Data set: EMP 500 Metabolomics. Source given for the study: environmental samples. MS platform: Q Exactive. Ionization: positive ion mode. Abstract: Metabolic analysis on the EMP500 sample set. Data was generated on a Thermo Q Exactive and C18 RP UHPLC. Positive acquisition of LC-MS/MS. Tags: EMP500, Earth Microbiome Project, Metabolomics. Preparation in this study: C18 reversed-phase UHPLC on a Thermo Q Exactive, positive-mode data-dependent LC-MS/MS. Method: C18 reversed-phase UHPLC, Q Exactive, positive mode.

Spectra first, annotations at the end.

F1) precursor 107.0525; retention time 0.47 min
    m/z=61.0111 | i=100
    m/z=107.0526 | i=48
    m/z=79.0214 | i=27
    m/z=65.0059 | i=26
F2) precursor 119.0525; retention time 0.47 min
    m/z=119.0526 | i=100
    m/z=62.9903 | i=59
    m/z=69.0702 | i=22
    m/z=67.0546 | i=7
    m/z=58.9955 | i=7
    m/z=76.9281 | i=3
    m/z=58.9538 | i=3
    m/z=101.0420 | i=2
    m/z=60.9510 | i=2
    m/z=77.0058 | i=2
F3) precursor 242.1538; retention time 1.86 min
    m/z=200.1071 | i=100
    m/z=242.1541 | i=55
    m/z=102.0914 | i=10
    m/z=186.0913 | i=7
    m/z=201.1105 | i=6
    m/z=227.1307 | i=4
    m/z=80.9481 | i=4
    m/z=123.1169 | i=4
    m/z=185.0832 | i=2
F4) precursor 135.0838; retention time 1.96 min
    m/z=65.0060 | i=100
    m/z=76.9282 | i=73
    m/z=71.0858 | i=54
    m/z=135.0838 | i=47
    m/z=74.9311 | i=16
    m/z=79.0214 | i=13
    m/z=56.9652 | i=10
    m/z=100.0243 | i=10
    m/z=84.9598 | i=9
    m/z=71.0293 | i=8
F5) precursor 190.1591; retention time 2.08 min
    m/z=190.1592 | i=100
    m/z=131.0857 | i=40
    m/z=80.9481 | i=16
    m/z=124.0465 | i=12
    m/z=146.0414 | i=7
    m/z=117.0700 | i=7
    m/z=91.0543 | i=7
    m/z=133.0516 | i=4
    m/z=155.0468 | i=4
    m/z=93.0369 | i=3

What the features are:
F1 (107.0525): Ion C4H11OS+, likely [M+H]+ of C4H10OS; structure open.
Ranked candidates for C4H10OS [M+H]+: Diethyl sulfoxide, CCS(=O)CC (0.31) | C=[SH](=O)CCC (0.04) | none of these (0.65)
F2 (119.0525): Ion C5H11OS+, likely [M+H]+ of C5H10OS; structure open. Estimated probability 0.96.
Ranked candidates for C5H10OS [M+H]+: 3-methyl-1-sulfinylbutane, CC(C)CC=S=O (0.41) | 1-sulfinylpentane, CCCCC=[S+][O-] (in silico) (0.06) | 2-methyl-1-sulfinylbutane, CCC(C)C=S=O (0.05) | none of these (0.48)
F3 (242.1538): The ion is C16H20NO+.
F4 (135.0838): Ion C6H15OS+, likely [M+H]+ of C6H14OS; structure open.
F5 (190.1591): The ion is C13H20N+.
